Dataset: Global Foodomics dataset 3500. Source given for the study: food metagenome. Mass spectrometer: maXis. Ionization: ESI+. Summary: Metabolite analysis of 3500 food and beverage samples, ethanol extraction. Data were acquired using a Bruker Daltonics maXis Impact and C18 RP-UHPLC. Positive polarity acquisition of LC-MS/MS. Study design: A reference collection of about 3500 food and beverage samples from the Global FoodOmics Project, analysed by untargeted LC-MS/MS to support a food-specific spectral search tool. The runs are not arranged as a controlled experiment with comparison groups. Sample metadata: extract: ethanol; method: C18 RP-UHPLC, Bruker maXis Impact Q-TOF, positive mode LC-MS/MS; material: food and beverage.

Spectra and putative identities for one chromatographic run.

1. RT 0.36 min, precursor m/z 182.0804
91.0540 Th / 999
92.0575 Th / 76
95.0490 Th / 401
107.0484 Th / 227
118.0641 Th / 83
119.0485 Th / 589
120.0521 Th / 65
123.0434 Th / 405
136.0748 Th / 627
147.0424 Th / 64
[M+H]+, C9H11NO3, NC(Cc1ccc(O)cc1)C(=O)O, Tyrosine [level 2]. Compound class: Organic acids and derivatives > Carboxylic acids and derivatives.
Peak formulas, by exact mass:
  147.0424 C9H7O2+ loss of H2O + NH3
  136.0748 C8H10NO+ tyrosine immonium
  123.0434 C7H7O2+ loss of C2H5NO
  119.0485 C8H7O+ loss of CH5NO2
  118.0641 C8H8N+ loss of CH2O2 + H2O
  107.0484 C7H7O+ hydroxybenzyl
  95.0490 C6H7O+ from *c1ccc(O)cc1
  91.0540 C7H7+ benzyl/tropylium

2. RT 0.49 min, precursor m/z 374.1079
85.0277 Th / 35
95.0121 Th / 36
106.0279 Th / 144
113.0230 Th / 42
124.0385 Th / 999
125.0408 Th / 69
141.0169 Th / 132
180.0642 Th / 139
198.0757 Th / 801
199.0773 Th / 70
C15H20NO10+; most likely C15H19NO10 as [M+H]+. No structure assigned. Class: Organooxygen compounds. (p = 0.97).
Peak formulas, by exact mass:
  198.0757 C9H12NO4+
  180.0642 C9H10NO3+
  141.0169 C6H5O4+
  124.0385 C6H6NO2+
  113.0230 C5H5O3+
  106.0279 C6H4NO+
Ranked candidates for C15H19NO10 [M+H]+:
  O=C(OCC(O)COC1OC(C(=O)O)C(O)C(O)C1O)c1cccnc1 (in silico), p=15%
  O=C(OCC(CO)OC1OC(C(=O)O)C(O)C(O)C1O)c1cccnc1 (in silico), p=6%
  other, p=79%

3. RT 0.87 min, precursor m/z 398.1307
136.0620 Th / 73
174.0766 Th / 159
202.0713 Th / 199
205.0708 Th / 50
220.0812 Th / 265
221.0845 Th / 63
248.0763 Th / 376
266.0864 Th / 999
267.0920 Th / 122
C15H20N5O8+; most likely C15H19N5O8 as [M+H]+. No structure assigned. Class: Purine nucleosides. (p = 0.96).
Peak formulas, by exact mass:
  266.0864 C10H12N5O4+
  136.0620 C5H6N5+
Ranked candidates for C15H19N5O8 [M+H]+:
  O=C(O)CCC(Nc1ncnc2c1ncn2C1OC(CO)C(O)C1O)C(=O)O (in silico), p=16%
  CC(C(=O)O)C(Nc1ncnc2c1ncn2C1OC(CO)C(O)C1O)C(=O)O, p=7%
  other, p=77%

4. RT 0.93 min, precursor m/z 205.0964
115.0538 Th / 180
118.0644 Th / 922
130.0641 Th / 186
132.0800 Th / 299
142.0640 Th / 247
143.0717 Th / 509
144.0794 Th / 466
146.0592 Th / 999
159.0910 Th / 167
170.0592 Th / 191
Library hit: Tryptophan; C11H12N2O2; [M+H]+; NC(Cc1c[nH]c2ccccc12)C(=O)O. (Indoles and derivatives).
Peak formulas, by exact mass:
  170.0592 C11H8NO+ loss of H2O + NH3
  159.0910 C10H11N2+ tryptophan immonium
  146.0592 C9H8NO+ loss of C2H5NO
  144.0794 C10H10N+ loss of CH3NO2
  142.0640 C10H8N+ loss of CH5NO2
  132.0800 C9H10N+ from *Cc1c[nH]c2ccccc12
  130.0641 C9H8N+ indolylmethyl (quinolinium)
  118.0644 C8H8N+ from *c1c[nH]c2ccccc12
  115.0538 C9H7+ loss of C2H6N2O2

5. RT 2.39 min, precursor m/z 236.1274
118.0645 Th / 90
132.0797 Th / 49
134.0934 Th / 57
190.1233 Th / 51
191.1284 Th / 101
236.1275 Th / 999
C13H18NO3+; most likely C13H17NO3 as [M+H]+. No structure assigned. (p = 0.93).
Peak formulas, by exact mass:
  236.1275 C13H18NO3+ precursor
  190.1233 C12H16NO+ loss of CH2O2
  132.0797 C9H10N+
  118.0645 C8H8N+
